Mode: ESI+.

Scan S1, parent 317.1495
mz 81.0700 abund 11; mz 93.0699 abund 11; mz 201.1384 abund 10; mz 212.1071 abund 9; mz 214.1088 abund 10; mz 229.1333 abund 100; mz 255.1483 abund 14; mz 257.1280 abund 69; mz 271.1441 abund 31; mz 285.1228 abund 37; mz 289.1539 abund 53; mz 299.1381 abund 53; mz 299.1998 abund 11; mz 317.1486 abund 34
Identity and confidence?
Likely formula C17H20N2O4 ([M+H]+, ion C17H21N2O4+). (p = 0.81). Elutes at 321 s.
Peak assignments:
317.1486 = C17H21N2O4+ (precursor)
299.1381 = C17H19N2O3+ loss of H2O
289.1539 = C16H21N2O3+ loss of CO
285.1228 = C16H17N2O3+ loss of CH4O
271.1441 = C16H19N2O2+ loss of CH2O2
257.1280 = C15H17N2O2+ loss of C2H4O2
255.1483 = C16H19N2O+ loss of CH2O3
229.1333 = C14H17N2O+ loss of C3H4O3
212.1071 = C14H14NO+
201.1384 = C13H17N2+
93.0699 = C7H9+
81.0700 = C6H9+
Possible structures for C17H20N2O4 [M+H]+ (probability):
CCC1=C(C)C(=O)NC1=Cc1[nH]c(C=O)c(CCC(=O)O)c1C (in silico) (0.11)
CCC1=C(C)C(=Cc2[nH]c(C=O)c(CCC(=O)O)c2C)NC1=O (in silico) (0.05)
something else (0.84)

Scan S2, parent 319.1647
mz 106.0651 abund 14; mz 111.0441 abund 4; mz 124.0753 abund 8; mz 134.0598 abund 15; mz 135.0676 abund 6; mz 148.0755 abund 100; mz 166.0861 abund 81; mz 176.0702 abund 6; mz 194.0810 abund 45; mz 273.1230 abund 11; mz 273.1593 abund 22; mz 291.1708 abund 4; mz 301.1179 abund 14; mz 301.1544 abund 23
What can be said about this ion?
Likely formula C17H22N2O4 ([M+H]+, ion C17H23N2O4+). (p = 0.84). Elutes at 307 s.
Peak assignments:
301.1544 = C17H21N2O3+ loss of H2O
291.1708 = C16H23N2O3+ loss of CO
273.1593 = C16H21N2O2+ loss of CH2O2
273.1230 = C15H17N2O3+ loss of C2H6O
194.0810 = C10H12NO3+
176.0702 = C10H10NO2+
166.0861 = C9H12NO2+
148.0755 = C9H10NO+
134.0598 = C8H8NO+
124.0753 = C7H10NO+
111.0441 = C6H7O2+
106.0651 = C7H8N+

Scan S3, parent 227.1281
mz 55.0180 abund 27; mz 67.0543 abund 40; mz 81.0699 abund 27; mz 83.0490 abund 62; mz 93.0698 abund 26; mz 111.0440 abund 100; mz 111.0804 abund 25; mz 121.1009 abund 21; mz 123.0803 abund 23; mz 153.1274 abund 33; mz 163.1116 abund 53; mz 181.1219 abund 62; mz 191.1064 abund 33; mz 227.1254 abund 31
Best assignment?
Ion formula C12H19O4+; adduct and structure open. Possibly formed in the source. (p = 1.00). Elutes at 283 s.
Peak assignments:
227.1254 = C12H19O4+ (precursor)
191.1064 = C12H15O2+ loss of 2 H2O
181.1219 = C11H17O2+ loss of CH2O2
163.1116 = C11H15O+ loss of CH2O2 + H2O
153.1274 = C10H17O+ loss of C2H2O3
123.0803 = C8H11O+
121.1009 = C9H13+
111.0804 = C7H11O+
111.0440 = C6H7O2+
93.0698 = C7H9+
83.0490 = C5H7O+
81.0699 = C6H9+
67.0543 = C5H7+
55.0180 = C3H3O+

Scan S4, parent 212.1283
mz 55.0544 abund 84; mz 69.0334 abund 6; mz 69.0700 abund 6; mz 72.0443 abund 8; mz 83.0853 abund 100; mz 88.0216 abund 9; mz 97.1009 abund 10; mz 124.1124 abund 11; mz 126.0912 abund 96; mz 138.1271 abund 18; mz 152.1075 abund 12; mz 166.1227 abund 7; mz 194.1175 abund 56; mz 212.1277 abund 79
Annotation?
Ion formula C11H18NO3+; adduct and structure open. (p = 1.00). Elutes at 285 s.
Peak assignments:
212.1277 = C11H18NO3+ (precursor)
194.1175 = C11H16NO2+ loss of H2O
166.1227 = C10H16NO+ loss of CH2O2
152.1075 = C9H14NO+ loss of C2H4O2
138.1271 = C9H16N+ loss of C2H2O3
126.0912 = C7H12NO+ loss of C4H6O2
124.1124 = C8H14N+ loss of C3H4O3
97.1009 = C7H13+
83.0853 = C6H11+
72.0443 = C3H6NO+
69.0700 = C5H9+
69.0334 = C4H5O+
55.0544 = C4H7+

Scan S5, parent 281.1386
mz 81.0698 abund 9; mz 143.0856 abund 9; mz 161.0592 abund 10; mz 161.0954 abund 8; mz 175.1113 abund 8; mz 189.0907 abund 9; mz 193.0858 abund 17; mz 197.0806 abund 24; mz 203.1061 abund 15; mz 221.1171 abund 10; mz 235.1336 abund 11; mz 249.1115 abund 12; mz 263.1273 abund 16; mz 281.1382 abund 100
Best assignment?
Ion formula C15H21O5+; adduct and structure open. (p = 0.99). Elutes at 308 s.
Peak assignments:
281.1382 = C15H21O5+ (precursor)
263.1273 = C15H19O4+ loss of H2O
249.1115 = C14H17O4+ loss of CH4O
235.1336 = C14H19O3+ loss of CH2O2
221.1171 = C13H17O3+ loss of C2H4O2
203.1061 = C13H15O2+ loss of C2H6O3
197.0806 = C10H13O4+ loss of C5H8O
193.0858 = C11H13O3+ loss of C4H8O2
189.0907 = C12H13O2+ loss of C3H8O3
175.1113 = C12H15O+
161.0954 = C11H13O+
161.0592 = C10H9O2+
143.0856 = C11H11+
81.0698 = C6H9+
Possible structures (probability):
COC1=C(OC)C(=O)C(CCCCCC=O)=C(C)C1=O as [M+H]+ (0.30)
6-(2,5-dihydroxy-3,4-dimethoxy-6-methylphenyl)hexanoic acid, COc1c(O)c(C)c(CCCCCC(=O)O)c(O)c1OC as [M+H-H2O]+ (0.07)
something else (0.63)

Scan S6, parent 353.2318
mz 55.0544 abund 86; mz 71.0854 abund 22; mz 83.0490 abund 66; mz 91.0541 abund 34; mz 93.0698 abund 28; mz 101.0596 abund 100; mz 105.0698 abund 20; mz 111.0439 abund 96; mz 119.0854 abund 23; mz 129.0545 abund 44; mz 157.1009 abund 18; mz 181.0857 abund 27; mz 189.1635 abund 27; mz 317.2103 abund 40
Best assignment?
Ion formula C20H33O5+; adduct and structure open. (p = 1.00). Elutes at 304 s.
Peak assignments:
317.2103 = C20H29O3+ loss of 2 H2O
189.1635 = C14H21+
181.0857 = C10H13O3+
157.1009 = C12H13+
129.0545 = C6H9O3+
119.0854 = C9H11+
111.0439 = C6H7O2+
105.0698 = C8H9+
101.0596 = C5H9O2+
93.0698 = C7H9+
91.0541 = C7H7+
83.0490 = C5H7O+
71.0854 = C5H11+
55.0544 = C4H7+

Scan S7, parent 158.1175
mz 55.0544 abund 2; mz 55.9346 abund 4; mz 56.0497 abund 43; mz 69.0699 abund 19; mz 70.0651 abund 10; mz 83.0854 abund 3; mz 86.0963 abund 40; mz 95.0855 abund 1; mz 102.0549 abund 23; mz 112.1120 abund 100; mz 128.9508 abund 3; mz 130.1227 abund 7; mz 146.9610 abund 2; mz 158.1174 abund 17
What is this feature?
Likely formula C8H15NO2 ([M+H]+, ion C8H16NO2+). (p = 0.86). Elutes at 312 s.
Peak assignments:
158.1174 = C8H16NO2+ (precursor)
130.1227 = C7H16NO+ loss of CO
112.1120 = C7H14N+ loss of CH2O2
102.0549 = C4H8NO2+ loss of C4H8
86.0963 = C5H12N+ loss of C3H4O2
70.0651 = C4H8N+ loss of C4H8O2
69.0699 = C5H9+ loss of C3H7NO2
56.0497 = C3H6N+
Possible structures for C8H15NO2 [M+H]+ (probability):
2-(ethenylamino)-4-methylpentanoic acid, C=CNC(CC(C)C)C(=O)O (0.13)
2-methyl-4-(2-methylpropyl)-1,3-oxazolidin-5-one, CC(C)CC1NC(C)OC1=O (0.04)
something else (0.83)

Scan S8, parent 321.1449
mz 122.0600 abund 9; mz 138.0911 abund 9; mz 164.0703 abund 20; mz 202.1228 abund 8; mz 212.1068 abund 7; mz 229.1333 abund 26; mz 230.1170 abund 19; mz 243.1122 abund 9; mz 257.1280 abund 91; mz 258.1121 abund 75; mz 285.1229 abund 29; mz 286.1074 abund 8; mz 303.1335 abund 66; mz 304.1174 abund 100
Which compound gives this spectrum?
Ion formula C16H21N2O5+; adduct and structure open. (p = 1.00). Elutes at 276 s.
Peak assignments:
304.1174 = C16H18NO5+ loss of NH3
303.1335 = C16H19N2O4+ loss of H2O
286.1074 = C16H16NO4+ loss of H2O + NH3
285.1229 = C16H17N2O3+ loss of 2 H2O
258.1121 = C15H16NO3+ loss of CH5NO2
257.1280 = C15H17N2O2+ loss of CH2O2 + H2O
243.1122 = C14H15N2O2+ loss of C2H6O3
230.1170 = C14H16NO2+ loss of C2H5NO3
229.1333 = C14H17N2O+ loss of C2H4O4
212.1068 = C14H14NO+
202.1228 = C13H16NO+
164.0703 = C9H10NO2+
138.0911 = C8H12NO+
122.0600 = C7H8NO+

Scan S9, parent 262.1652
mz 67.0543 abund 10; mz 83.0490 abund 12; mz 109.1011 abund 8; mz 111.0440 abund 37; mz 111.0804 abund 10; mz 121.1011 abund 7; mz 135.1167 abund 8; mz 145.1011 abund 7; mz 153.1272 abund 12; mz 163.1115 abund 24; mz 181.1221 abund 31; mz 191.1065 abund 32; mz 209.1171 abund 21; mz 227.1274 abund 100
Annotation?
[M+NH4]+ of C12H20O5. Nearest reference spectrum 4-Oxododecanedioic acid, O=C(O)CCCCCCCC(=O)CCC(=O)O; the fit is partial, so an isomer is as likely. Shorthand FA 12:2;O3. Elutes at 282 s.
Peak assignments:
227.1274 = C12H19O4+ loss of H2O + NH3
209.1171 = C12H17O3+ loss of 2 H2O + NH3
191.1065 = C12H15O2+ loss of H9NO3
181.1221 = C11H17O2+ loss of CH7NO3
163.1115 = C11H15O+ loss of CH9NO4
153.1272 = C10H17O+
145.1011 = C11H13+
135.1167 = C10H15+
121.1011 = C9H13+
111.0804 = C7H11O+
111.0440 = C6H7O2+
109.1011 = C8H13+
83.0490 = C5H7O+

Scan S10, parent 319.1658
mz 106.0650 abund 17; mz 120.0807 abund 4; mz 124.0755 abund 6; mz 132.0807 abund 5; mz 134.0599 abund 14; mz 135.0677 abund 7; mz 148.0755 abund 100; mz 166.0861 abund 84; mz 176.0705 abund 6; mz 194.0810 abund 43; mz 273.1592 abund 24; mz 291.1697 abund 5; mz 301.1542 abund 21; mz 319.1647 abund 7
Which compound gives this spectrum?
Ion formula C17H23N2O4+; adduct and structure open. (p = 0.99). Elutes at 280 s.
Peak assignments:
319.1647 = C17H23N2O4+ (precursor)
301.1542 = C17H21N2O3+ loss of H2O
291.1697 = C16H23N2O3+ loss of CO
273.1592 = C16H21N2O2+ loss of CH2O2
194.0810 = C10H12NO3+
176.0705 = C10H10NO2+
166.0861 = C9H12NO2+
148.0755 = C9H10NO+
134.0599 = C8H8NO+
132.0807 = C9H10N+
124.0755 = C7H10NO+
120.0807 = C8H10N+
106.0650 = C7H8N+

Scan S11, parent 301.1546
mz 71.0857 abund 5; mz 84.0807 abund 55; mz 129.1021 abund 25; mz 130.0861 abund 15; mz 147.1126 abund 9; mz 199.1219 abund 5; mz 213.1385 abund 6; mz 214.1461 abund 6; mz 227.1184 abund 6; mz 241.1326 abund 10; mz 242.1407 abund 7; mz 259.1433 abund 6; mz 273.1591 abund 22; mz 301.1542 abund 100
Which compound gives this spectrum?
Ion formula C17H21N2O3+; adduct and structure open. (p = 0.99). Elutes at 317 s.
Peak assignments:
301.1542 = C17H21N2O3+ (precursor)
273.1591 = C16H21N2O2+ loss of CO
259.1433 = C15H19N2O2+ loss of C2H2O
242.1407 = C15H18N2O+•
241.1326 = C15H17N2O+ loss of C2H4O2
227.1184 = C14H15N2O+ loss of C3H6O2
214.1461 = C14H18N2+•
213.1385 = C14H17N2+ loss of C3H4O3
199.1219 = C13H15N2+
147.1126 = C6H15N2O2+
130.0861 = C6H12NO2+
129.1021 = C6H13N2O+
84.0807 = C5H10N+
71.0857 = C5H11+
Possible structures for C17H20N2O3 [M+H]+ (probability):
C=CC1=C(C)C(=O)NC1=Cc1[nH]c(C)c(CCC(=O)O)c1C (0.12)
C=CC1=C(C)C(=Cc2[nH]c(C)c(CCC(=O)O)c2C)NC1=O (0.04)
something else (0.84)

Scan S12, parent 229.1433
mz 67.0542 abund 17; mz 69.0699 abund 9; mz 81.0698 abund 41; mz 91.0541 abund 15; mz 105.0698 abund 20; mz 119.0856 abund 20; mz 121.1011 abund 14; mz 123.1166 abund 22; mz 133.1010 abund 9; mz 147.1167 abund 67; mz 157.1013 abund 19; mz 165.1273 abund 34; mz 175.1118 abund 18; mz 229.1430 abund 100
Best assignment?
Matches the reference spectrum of FA 12:2;O2: C12H20O4, ion [M+H]+. Only the carbons, unsaturation and extra oxygens of the chain are known. Elutes at 312 s.
Peak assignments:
229.1430 = C12H21O4+ (precursor)
175.1118 = C12H15O+ loss of 3 H2O
165.1273 = C11H17O+ loss of CH2O2 + H2O
157.1013 = C12H13+ loss of H8O4
147.1167 = C11H15+ loss of CH6O4
133.1010 = C10H13+ loss of C2H8O4
123.1166 = C9H15+
121.1011 = C9H13+
119.0856 = C9H11+
105.0698 = C8H9+
91.0541 = C7H7+
81.0698 = C6H9+
69.0699 = C5H9+
67.0542 = C5H7+

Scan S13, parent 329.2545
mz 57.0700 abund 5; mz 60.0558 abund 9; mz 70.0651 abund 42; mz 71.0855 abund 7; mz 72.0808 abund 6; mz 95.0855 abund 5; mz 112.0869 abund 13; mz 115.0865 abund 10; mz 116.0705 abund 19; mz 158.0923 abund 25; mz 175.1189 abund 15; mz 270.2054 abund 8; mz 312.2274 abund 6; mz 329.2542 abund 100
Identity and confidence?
Neutral formula C16H32N4O3 ([M+H]+); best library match C10:0 N-Acyl Arginine, SMILES C(CCCC)CCCCC(=O)NC(CCCN=C(N)N)C(=O)O. Elutes at 318 s.
Peak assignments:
329.2542 = C16H33N4O3+ (precursor)
312.2274 = C16H30N3O3+ loss of NH3
270.2054 = C15H28NO3+ loss of CH5N3
175.1189 = C6H15N4O2+
158.0923 = C6H12N3O2+
116.0705 = C5H10NO2+
115.0865 = C5H11N2O+
112.0869 = C5H10N3+
95.0855 = C7H11+
72.0808 = C4H10N+
71.0855 = C5H11+
70.0651 = C4H8N+
57.0700 = C4H9+

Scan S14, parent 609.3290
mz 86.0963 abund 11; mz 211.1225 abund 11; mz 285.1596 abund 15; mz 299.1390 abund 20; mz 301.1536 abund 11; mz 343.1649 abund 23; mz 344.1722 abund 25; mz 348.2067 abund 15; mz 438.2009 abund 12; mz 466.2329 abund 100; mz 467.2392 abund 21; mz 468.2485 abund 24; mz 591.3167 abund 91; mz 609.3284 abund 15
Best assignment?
Likely formula C33H44N4O7 ([M+H]+, ion C33H45N4O7+). Likely class: Tetrapyrroles and derivatives. (p = 0.96). Elutes at 277 s.
Peak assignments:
609.3284 = C33H45N4O7+ (precursor)
591.3167 = C33H43N4O6+ loss of H2O
468.2485 = C26H34N3O5+
466.2329 = C26H32N3O5+
438.2009 = C24H28N3O5+
348.2067 = C22H26N3O+
344.1722 = C19H24N2O4+•
343.1649 = C19H23N2O4+
301.1536 = C17H21N2O3+
299.1390 = C17H19N2O3+
285.1596 = C17H21N2O2+
211.1225 = C14H15N2+
86.0963 = C5H12N+

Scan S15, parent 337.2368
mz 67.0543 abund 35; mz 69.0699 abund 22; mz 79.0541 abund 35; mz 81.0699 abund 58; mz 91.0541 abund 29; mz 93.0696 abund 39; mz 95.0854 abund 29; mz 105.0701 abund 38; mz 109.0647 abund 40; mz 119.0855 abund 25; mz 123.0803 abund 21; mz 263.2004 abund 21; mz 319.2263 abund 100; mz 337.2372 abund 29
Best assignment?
Ion formula C20H33O4+; adduct and structure open. (p = 1.00). Elutes at 312 s.
Peak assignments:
337.2372 = C20H33O4+ (precursor)
319.2263 = C20H31O3+ loss of H2O
263.2004 = C17H27O2+ loss of C3H6O2
123.0803 = C8H11O+
119.0855 = C9H11+
109.0647 = C7H9O+
105.0701 = C8H9+
95.0854 = C7H11+
93.0696 = C7H9+
91.0541 = C7H7+
81.0699 = C6H9+
79.0541 = C6H7+
69.0699 = C5H9+
67.0543 = C5H7+

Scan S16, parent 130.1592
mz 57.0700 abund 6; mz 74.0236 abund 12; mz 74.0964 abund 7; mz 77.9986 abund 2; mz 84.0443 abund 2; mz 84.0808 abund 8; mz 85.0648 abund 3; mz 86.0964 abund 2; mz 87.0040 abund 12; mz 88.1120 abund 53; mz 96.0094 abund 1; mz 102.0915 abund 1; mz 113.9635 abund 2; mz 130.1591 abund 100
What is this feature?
Ion formula C8H20N+; adduct and structure open. (p = 1.00). Elutes at 322 s.
Peak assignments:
130.1591 = C8H20N+ (precursor)
88.1120 = C5H14N+ loss of C3H6
86.0964 = C5H12N+ loss of C3H8
74.0964 = C4H12N+ loss of C4H8
57.0700 = C4H9+ loss of C4H11N

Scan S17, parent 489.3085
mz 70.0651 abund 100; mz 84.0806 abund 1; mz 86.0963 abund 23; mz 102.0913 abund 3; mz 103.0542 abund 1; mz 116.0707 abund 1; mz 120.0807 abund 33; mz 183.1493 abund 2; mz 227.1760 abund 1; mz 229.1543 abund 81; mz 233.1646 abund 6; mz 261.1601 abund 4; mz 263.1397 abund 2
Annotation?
Ion formula C26H41N4O5+; adduct and structure open. (p = 0.91). Elutes at 281 s.
Peak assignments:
233.1646 = C14H21N2O+
229.1543 = C11H21N2O3+
120.0807 = C8H10N+
86.0963 = C5H12N+
70.0651 = C4H8N+

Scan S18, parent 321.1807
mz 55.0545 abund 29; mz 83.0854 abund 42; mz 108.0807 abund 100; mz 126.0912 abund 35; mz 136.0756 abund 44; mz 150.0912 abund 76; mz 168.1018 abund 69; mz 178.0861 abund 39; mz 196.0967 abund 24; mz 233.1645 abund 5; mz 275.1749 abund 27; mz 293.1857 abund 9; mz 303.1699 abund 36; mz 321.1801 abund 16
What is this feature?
Likely formula C17H24N2O4 ([M+H]+, ion C17H25N2O4+). (p = 0.91). Elutes at 289 s.
Peak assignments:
321.1801 = C17H25N2O4+ (precursor)
303.1699 = C17H23N2O3+ loss of H2O
293.1857 = C16H25N2O3+ loss of CO
275.1749 = C16H23N2O2+ loss of CH2O2
233.1645 = C14H21N2O+ loss of C3H4O3
196.0967 = C10H14NO3+
178.0861 = C10H12NO2+
168.1018 = C9H14NO2+
150.0912 = C9H12NO+
136.0756 = C8H10NO+
126.0912 = C7H12NO+
108.0807 = C7H10N+
83.0854 = C6H11+
55.0545 = C4H7+

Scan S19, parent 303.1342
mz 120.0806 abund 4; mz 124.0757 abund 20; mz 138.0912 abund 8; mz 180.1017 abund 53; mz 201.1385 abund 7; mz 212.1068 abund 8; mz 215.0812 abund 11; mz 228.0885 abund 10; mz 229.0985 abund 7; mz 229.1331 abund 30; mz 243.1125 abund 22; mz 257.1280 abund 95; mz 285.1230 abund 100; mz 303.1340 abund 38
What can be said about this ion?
Ion formula C16H19N2O4+; adduct and structure open. (p = 0.99). Elutes at 289 s.
Peak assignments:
303.1340 = C16H19N2O4+ (precursor)
285.1230 = C16H17N2O3+ loss of H2O
257.1280 = C15H17N2O2+ loss of CH2O2
243.1125 = C14H15N2O2+ loss of C2H4O2
229.1331 = C14H17N2O+ loss of C2H2O3
215.0812 = C12H11N2O2+ loss of C4H8O2
212.1068 = C14H14NO+ loss of C2H5NO3
201.1385 = C13H17N2+
180.1017 = C10H14NO2+
138.0912 = C8H12NO+
124.0757 = C7H10NO+
120.0806 = C8H10N+

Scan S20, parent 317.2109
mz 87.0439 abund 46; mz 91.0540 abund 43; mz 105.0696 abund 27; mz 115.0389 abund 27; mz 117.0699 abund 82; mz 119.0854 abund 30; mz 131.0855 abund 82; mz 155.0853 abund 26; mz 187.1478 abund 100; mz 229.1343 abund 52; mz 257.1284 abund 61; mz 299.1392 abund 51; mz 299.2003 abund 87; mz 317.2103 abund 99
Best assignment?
Ion formula C20H29O3+; adduct and structure open. (p = 1.00). Elutes at 316 s.
Peak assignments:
317.2103 = C20H29O3+ (precursor)
299.2003 = C20H27O2+ loss of H2O
187.1478 = C14H19+
155.0853 = C12H11+
131.0855 = C10H11+
119.0854 = C9H11+
117.0699 = C9H9+
115.0389 = C5H7O3+
105.0696 = C8H9+
91.0540 = C7H7+
87.0439 = C4H7O2+

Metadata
Organism: Mus musculus
MS platform: Q Exactive
Study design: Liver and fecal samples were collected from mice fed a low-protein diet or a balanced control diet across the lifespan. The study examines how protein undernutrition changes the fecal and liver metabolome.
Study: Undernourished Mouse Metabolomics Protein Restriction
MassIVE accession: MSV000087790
